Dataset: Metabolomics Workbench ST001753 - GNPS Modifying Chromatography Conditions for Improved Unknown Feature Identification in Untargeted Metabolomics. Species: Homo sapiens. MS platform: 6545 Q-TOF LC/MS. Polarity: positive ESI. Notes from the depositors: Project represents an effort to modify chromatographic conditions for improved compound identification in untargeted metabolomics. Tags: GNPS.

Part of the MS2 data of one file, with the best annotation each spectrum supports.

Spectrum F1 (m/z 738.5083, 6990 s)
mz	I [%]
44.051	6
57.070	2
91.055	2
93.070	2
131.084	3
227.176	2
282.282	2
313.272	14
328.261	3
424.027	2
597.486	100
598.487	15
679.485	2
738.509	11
[M+H]+ of PE 36:5, C41H72NO8P (rule-based lipid annotation). Only the total of carbons and double bonds is known.
Peak assignments: 313.272 C19H37O3+; 597.486 C39H65O4+; 738.509 C41H73NO8P+ (precursor)

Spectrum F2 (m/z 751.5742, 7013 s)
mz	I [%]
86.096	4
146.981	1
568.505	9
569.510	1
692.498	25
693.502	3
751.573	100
[M+Na]+ of SM 36:2;O2, C41H81N2O6P. Confidence 0.98.
Peak assignments: 86.096 C5H12N+; 146.981 C2H5NaO4P+; 692.498 C38H72NNaO6P+ (loss of C3H9N); 751.573 C41H81N2NaO6P+ (precursor)

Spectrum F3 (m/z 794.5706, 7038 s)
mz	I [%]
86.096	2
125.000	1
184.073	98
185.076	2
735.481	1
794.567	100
Composition C45H81NO8P+; not identified further. Class: Glycerophospholipids. Confidence 1.00.
Peak assignments: 184.073 C5H15NO4P+; 794.567 C45H81NO8P+ (precursor)

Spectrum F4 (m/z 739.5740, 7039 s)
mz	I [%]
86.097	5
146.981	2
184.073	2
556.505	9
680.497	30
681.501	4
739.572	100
Ion C40H81N2NaO6P+, likely [M+Na]+ of C40H81N2O6P; structure open. Class: Sphingolipids. Confidence 0.96.
Peak assignments: 86.097 C5H12N+; 146.981 C2H5NaO4P+; 680.497 C37H72NNaO6P+ (loss of C3H9N); 739.572 C40H81N2NaO6P+ (precursor)

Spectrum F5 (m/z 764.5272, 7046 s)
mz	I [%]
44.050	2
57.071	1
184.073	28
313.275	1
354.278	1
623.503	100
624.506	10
Composition C43H75NO8P+; not identified further. Class: Glycerophospholipids. Confidence 0.98.
Peak assignments: 184.073 C5H15NO4P+; 623.503 C41H67O4+

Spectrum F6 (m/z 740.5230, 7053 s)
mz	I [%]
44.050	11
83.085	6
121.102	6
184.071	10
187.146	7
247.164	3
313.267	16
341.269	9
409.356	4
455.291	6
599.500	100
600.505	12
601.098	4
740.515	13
The ion is best explained as C41H75NO8P+.
Peak assignments: 44.050 C2H6N+; 83.085 C6H11+; 341.269 C20H37O4+; 455.291 C25H44O5P+; 599.500 C39H67O4+; 740.515 C41H75NO8P+ (precursor)

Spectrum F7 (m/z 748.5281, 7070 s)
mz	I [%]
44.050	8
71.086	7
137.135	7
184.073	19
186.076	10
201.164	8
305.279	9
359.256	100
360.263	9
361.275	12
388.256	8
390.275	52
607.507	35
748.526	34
Composition C43H75NO7P+; not identified further. Class: Glycerophospholipids. Confidence 1.00.
Peak assignments: 44.050 C2H6N+; 71.086 C5H11+; 184.073 C5H15NO4P+; 186.076 C8H12NO4+; 201.164 C15H21+; 359.256 C23H35O3+; 361.275 C26H35N+•; 390.275 C20H41NO4P+; 607.507 C41H67O3+; 748.526 C43H75NO7P+ (precursor)

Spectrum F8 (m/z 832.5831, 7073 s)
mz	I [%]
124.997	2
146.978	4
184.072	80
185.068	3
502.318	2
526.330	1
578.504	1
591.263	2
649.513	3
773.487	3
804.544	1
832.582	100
Ion C48H83NO8P+, likely [M+H]+ of C48H82NO8P; structure open. Class: Glycerophospholipids. Confidence 0.97.
Peak assignments: 184.072 C5H15NO4P+; 832.582 C48H83NO8P+ (precursor)

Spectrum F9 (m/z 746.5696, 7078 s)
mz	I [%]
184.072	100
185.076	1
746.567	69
[M+H]+ of PC 33:1, C41H80NO8P. Confidence 0.97.
Peak assignments: 184.072 C5H15NO4P+; 746.567 C41H81NO8P+ (precursor)

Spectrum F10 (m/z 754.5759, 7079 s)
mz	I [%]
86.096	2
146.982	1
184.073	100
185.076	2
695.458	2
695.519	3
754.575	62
Best ion formula, uncertain: C43H81NO7P+. Confidence 0.66.
Peak assignments: 184.073 C5H15NO4P+; 754.575 C43H81NO7P+ (precursor)

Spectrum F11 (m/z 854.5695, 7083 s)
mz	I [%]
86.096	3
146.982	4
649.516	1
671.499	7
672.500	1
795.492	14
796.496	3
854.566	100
Ion C48H82NNaO8P+, likely [M+Na]+ of C48H82NO8P; structure open. Class: Glycerophospholipids. Confidence 0.97.
Peak assignments: 86.096 C5H12N+; 146.982 C2H5NaO4P+; 795.492 C45H73NaO8P+ (loss of C3H9N); 854.566 C48H82NNaO8P+ (precursor)

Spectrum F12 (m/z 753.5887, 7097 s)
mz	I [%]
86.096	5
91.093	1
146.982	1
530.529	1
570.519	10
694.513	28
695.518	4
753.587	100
[M+Na]+ of SM 36:1;O2, C41H83N2O6P. Confidence 0.97.
Peak assignments: 86.096 C5H12N+; 570.519 C36H69NNaO2+; 694.513 C38H74NNaO6P+ (loss of C3H9N); 753.587 C41H83N2NaO6P+ (precursor)

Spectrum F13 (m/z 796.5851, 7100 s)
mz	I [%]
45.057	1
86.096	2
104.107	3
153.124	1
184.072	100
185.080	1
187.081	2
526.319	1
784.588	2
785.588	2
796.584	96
Composition C45H83NO8P+; not identified further. Class: Glycerophospholipids. Confidence 1.00.
Peak assignments: 184.072 C5H15NO4P+; 796.584 C45H83NO8P+ (precursor)

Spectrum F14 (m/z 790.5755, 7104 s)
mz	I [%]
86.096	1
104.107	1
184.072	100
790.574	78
Composition C46H81NO7P+; not identified further. Class: Glycerophospholipids. Confidence 0.93.
Peak assignments: 184.072 C5H15NO4P+; 790.574 C46H81NO7P+ (precursor)

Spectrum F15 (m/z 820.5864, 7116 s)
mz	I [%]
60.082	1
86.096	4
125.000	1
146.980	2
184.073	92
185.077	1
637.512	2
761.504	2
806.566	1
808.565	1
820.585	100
Ion C47H83NO8P+, likely [M+H]+ of C47H82NO8P; structure open. Class: Glycerophospholipids. Confidence 0.95.
Peak assignments: 86.096 C5H12N+; 184.073 C5H15NO4P+; 820.585 C47H83NO8P+ (precursor)

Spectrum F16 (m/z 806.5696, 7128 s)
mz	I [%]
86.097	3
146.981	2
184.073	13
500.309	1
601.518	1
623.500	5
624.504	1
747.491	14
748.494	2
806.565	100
Composition C44H82NNaO8P+; not identified further. Class: Glycerophospholipids. Confidence 0.90.
Peak assignments: 86.097 C5H12N+; 146.981 C2H5NaO4P+; 500.309 C24H48NNaO6P+; 747.491 C41H73NaO8P+ (loss of C3H9N); 806.565 C44H82NNaO8P+ (precursor)

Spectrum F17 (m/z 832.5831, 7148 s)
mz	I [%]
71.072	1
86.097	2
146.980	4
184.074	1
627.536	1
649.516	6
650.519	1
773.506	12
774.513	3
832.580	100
Ion C46H84NNaO8P+, likely [M+Na]+ of C46H84NO8P; structure open. Class: Glycerophospholipids. Confidence 0.95.
Peak assignments: 86.097 C5H12N+; 773.506 C43H75NaO8P+ (loss of C3H9N); 774.513 C43H76NaO8P+•; 832.580 C46H84NNaO8P+ (precursor)

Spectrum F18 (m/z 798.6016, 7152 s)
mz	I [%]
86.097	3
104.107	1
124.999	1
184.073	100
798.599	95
Best ion formula, uncertain: C45H85NO8P+.
Peak assignments: 184.073 C5H15NO4P+; 798.599 C45H85NO8P+ (precursor)

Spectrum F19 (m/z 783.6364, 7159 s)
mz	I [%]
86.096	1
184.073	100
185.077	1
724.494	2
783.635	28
Ion C45H88N2O6P+, likely [M+H]+ of C45H87N2O6P; structure open. Class: Sphingolipids. Confidence 0.95.
Peak assignments: 184.073 C5H15NO4P+; 783.635 C45H88N2O6P+ (precursor)

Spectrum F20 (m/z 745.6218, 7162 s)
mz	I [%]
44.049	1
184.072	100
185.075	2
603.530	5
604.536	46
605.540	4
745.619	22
[M+H]+ of SM 37:1;O2, C42H85N2O6P (rule-based lipid annotation).
Peak assignments: 184.072 C5H15NO4P+; 745.619 C42H86N2O6P+ (precursor)

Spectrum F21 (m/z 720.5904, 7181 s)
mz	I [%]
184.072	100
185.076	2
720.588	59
[M+H]+ of PC O-32:0, C40H82NO7P. Confidence 0.93.
Peak assignments: 184.072 C5H15NO4P+; 720.588 C40H83NO7P+ (precursor)

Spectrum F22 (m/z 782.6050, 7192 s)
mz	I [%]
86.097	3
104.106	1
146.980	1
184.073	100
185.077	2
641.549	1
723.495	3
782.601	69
Best ion formula, uncertain: C45H85NO7P+. Confidence 0.85.
Peak assignments: 184.073 C5H15NO4P+; 782.601 C45H85NO7P+ (precursor)

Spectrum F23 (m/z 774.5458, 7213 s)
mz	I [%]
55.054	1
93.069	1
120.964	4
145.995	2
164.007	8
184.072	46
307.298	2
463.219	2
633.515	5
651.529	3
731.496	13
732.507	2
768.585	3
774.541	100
Precursor ion composition C45H77NO7P+; no structure assigned.
Peak assignments: 184.072 C9H12O4+•; 731.496 C43H72O7P+ (loss of C2H5N); 774.541 C45H77NO7P+ (precursor)

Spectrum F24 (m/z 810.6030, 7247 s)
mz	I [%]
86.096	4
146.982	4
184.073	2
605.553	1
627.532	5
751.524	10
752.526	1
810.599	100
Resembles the [M+Na]+ spectrum of PC 34:1 (m/z 782.5670); the precursor differs by +C2H4. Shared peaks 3, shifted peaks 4. Likely C44H86NO8P, observed as [M+Na]+. Likely change: C2H4 more (chain two carbons longer, or two methyls).
Peak assignments: 86.096 C5H12N+; 146.982 C2H5NaO4P+; 605.553 C42H71NO+•; 810.599 C44H86NNaO8P+ (precursor)

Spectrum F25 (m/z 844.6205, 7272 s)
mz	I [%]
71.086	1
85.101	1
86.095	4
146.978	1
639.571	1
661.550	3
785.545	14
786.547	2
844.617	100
[M+Na]+ of PC O-40:5, C48H88NO7P. Confidence 0.92.
Peak assignments: 71.086 C5H11+; 85.101 C6H13+; 86.095 C5H12N+; 639.571 C43H75O3+; 785.545 C45H79NaO7P+ (loss of C3H9N); 844.617 C48H88NNaO7P+ (precursor)

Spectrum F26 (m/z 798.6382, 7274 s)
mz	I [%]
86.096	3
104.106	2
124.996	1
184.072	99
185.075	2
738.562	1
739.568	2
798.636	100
Lipid: PC O-38:3 (C46H88NO7P, [M+H]+).
Peak assignments: 184.072 C5H15NO4P+; 798.636 C46H89NO7P+ (precursor)

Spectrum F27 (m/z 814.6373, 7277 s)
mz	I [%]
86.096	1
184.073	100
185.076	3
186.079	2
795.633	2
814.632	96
Ion C46H89NO8P+, likely [M+H]+ of C46H88NO8P; structure open. Class: Glycerophospholipids. Confidence 1.00.
Peak assignments: 184.073 C5H15NO4P+; 814.632 C46H89NO8P+ (precursor)

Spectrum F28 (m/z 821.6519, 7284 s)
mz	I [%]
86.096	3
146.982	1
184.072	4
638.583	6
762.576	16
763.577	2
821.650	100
Ion C46H91N2NaO6P+, likely [M+Na]+ of C46H91N2O6P; structure open. Class: Sphingolipids. Confidence 0.97.
Peak assignments: 86.096 C5H12N+; 146.982 C2H5NaO4P+; 762.576 C43H82NNaO6P+ (loss of C3H9N); 821.650 C46H91N2NaO6P+ (precursor)

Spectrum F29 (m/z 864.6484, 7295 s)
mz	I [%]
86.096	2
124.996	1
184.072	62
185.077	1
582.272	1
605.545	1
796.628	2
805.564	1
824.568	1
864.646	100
[M+H]+ of PC 42:5, C50H90NO8P (rule-based lipid annotation).
Peak assignments: 184.072 C5H15NO4P+; 864.646 C50H91NO8P+ (precursor)

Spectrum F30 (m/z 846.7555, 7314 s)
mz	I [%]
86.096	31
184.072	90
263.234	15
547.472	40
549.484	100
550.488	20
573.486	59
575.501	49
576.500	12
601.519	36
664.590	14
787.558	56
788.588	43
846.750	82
The ion is best explained as C53H100NO6+.
Peak assignments: 86.096 C5H12N+; 184.072 C9H12O4+•; 547.472 C35H63O4+; 549.484 C35H65O4+; 573.486 C37H65O4+; 575.501 C37H67O4+; 576.500 C36H66NO4+; 601.519 C39H69O4+; 846.750 C53H100NO6+ (precursor)

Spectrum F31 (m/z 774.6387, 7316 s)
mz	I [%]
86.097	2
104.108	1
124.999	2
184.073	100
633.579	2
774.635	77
Level 3: PC O-36:1 | C44H88NO7P | [M+H]+.
Peak assignments: 184.073 C5H15NO4P+; 774.635 C44H89NO7P+ (precursor)

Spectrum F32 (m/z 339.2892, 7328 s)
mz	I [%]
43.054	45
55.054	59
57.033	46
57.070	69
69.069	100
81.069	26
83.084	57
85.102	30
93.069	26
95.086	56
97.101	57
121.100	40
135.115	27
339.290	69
Composition C21H39O3+; not identified further. Class: Glycerolipids. Confidence 1.00.
Peak assignments: 43.054 C3H7+; 55.054 C4H7+; 57.033 C3H5O+; 57.070 C4H9+; 69.069 C5H9+; 81.069 C6H9+; 83.084 C6H11+; 93.069 C7H9+; 95.086 C7H11+; 97.101 C7H13+; 339.290 C21H39O3+ (precursor)

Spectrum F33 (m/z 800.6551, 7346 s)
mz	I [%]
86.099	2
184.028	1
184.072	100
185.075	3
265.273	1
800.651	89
[M+H]+ of PC O-38:2, C46H90NO7P (rule-based lipid annotation).
Peak assignments: 184.072 C5H15NO4P+; 800.651 C46H91NO7P+ (precursor)
